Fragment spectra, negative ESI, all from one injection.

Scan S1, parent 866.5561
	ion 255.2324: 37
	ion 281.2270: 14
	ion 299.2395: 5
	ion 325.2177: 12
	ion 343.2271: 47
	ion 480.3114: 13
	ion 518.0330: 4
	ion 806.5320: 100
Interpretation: Lipid PC 38:6;O (C46H80NO9P, [M+HCOO]-); chains and positions are not fixed. RT = 5.4 min CE 25.
Fragment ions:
806.5320 = C45H77NO9P- loss of C2H4O2
480.3114 = C30H42NO4-
343.2271 = C22H31O3-
325.2177 = C22H29O2-
281.2270 = C21H29-
255.2324 = C16H31O2-

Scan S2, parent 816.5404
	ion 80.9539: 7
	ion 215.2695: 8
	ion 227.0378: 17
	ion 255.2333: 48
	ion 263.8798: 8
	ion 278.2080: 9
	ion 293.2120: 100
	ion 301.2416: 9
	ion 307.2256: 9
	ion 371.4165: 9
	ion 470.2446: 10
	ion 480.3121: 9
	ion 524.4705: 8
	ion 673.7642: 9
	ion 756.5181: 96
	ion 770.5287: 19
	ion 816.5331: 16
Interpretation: C43H79NO11P-; most likely C42H78NO9P as [M+HCOO]-. No structure assigned. Class: Glycerophospholipids. RT = 5.7 min CE 25.
Fragment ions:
816.5331 = C43H79NO11P- precursor
756.5181 = C41H75NO9P- loss of C2H4O2
293.2120 = C18H29O3-
255.2333 = C16H31O2-

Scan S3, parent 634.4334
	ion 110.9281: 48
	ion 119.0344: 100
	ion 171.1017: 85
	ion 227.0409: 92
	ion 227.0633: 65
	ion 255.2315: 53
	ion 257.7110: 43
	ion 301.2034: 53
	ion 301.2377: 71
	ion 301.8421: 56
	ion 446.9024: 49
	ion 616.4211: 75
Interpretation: No annotation. RT = 5.8 min CE 25.

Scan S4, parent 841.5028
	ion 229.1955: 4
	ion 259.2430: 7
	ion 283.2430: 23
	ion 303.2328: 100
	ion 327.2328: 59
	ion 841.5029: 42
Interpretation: Lipid: PG 20:4_22:6 (C48H75O10P, [M-H]-). RT = 5.8 min CE 25.
Fragment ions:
841.5029 = C48H74O10P- precursor
327.2328 = C22H31O2-
303.2328 = C20H31O2-
283.2430 = C21H31-
259.2430 = C19H31-
229.1955 = C17H25-

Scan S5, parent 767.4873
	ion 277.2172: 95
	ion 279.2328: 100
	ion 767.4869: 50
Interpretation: Level 3: PG 18:2_18:3 | C42H73O10P | [M-H]-. Chain lengths come from the fragments; sn-positions and double-bond positions are open. RT = 5.9 min CE 25.
Fragment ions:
767.4869 = C42H72O10P- precursor
279.2328 = C18H31O2-
277.2172 = C18H29O2-

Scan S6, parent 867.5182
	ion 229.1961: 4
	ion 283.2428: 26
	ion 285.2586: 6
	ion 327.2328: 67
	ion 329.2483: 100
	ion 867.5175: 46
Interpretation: phosphatidylglycerol (or its isomer BMP); PG 22:5_22:6; C50H77O10P; [M-H]-. Double-bond positions are not determined. RT = 5.9 min CE 25.
Fragment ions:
867.5175 = C50H76O10P- precursor
329.2483 = C22H33O2-
327.2328 = C22H31O2-
285.2586 = C21H33-
283.2428 = C21H31-
229.1961 = C17H25-

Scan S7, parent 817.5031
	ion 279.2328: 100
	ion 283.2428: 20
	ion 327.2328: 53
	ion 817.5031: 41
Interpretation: [M-H]- of PG 18:2_22:6, C46H75O10P (rule-based lipid annotation). Chain lengths come from the fragments; sn-positions and double-bond positions are open. RT = 6.0 min CE 25.
Fragment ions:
817.5031 = C46H74O10P- precursor
327.2328 = C22H31O2-
283.2428 = C21H31-
279.2328 = C18H31O2-

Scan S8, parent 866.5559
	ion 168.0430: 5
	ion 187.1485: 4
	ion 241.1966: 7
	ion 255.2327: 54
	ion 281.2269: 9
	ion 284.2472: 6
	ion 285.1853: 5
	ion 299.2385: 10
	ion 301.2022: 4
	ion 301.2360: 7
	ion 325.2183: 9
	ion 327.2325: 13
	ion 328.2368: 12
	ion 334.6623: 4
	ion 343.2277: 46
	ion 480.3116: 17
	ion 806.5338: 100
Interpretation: Lipid PC 38:6;O (C46H80NO9P, [M+HCOO]-); chains and positions are not fixed. RT = 6.1 min CE 25.
Fragment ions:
806.5338 = C45H77NO9P- loss of C2H4O2
480.3116 = C30H42NO4-
343.2277 = C22H31O3-
327.2325 = C22H31O2-
301.2022 = C16H29O5-
299.2385 = C21H31O-
285.1853 = C19H25O2-
281.2269 = C21H29-
255.2327 = C16H31O2-
241.1966 = C18H25-
187.1485 = C14H19-
168.0430 = C4H11NO4P-

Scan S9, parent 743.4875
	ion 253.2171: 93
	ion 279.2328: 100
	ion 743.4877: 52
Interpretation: [M-H]- of PG 16:1_18:2, C40H73O10P (rule-based lipid annotation). Chain lengths come from the fragments; sn-positions and double-bond positions are open. RT = 6.1 min CE 25.
Fragment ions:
743.4877 = C40H72O10P- precursor
279.2328 = C18H31O2-
253.2171 = C16H29O2-

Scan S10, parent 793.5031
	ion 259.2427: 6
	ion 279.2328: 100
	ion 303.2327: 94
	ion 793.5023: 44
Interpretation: Lipid: PG 18:2_20:4 (C44H75O10P, [M-H]-). Double-bond positions are not determined. RT = 6.3 min CE 25.
Fragment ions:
793.5023 = C44H74O10P- precursor
303.2327 = C20H31O2-
279.2328 = C18H31O2-
259.2427 = C19H31-

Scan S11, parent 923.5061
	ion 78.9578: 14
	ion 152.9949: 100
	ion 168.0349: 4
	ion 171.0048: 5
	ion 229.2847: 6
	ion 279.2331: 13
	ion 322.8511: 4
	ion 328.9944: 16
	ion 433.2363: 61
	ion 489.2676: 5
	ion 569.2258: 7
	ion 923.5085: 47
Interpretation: C45H82O15P2, [M-H]-: *OCC(O)COP(=O)(O)OCC(O)COP(=O)(O)OCC(O)CO* with * = 2 chains, 36:4 in total or an isomer (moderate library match). RT = 6.3 min CE 25.
Fragment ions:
923.5085 = C45H81O15P2- precursor
433.2363 = C21H38O7P-
279.2331 = C18H31O2-
152.9949 = C3H6O5P-

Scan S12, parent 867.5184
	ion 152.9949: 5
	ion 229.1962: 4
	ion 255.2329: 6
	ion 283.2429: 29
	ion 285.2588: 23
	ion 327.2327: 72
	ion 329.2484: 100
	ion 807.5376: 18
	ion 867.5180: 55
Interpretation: Fragments are those of a phosphatidylglycerol (or its isomer BMP). Mass fits PG 22:5_22:6, C50H77O10P, as [M-H]-. Double-bond positions are not determined. RT = 6.3 min CE 25.
Fragment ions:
867.5180 = C50H76O10P- precursor
329.2484 = C22H33O2-
327.2327 = C22H31O2-
285.2588 = C21H33-
283.2429 = C21H31-
255.2329 = C16H31O2-
229.1962 = C17H25-
152.9949 = C3H6O5P-

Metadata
Acquired on: Thermo Q Exactive Plus Orbitrap
Run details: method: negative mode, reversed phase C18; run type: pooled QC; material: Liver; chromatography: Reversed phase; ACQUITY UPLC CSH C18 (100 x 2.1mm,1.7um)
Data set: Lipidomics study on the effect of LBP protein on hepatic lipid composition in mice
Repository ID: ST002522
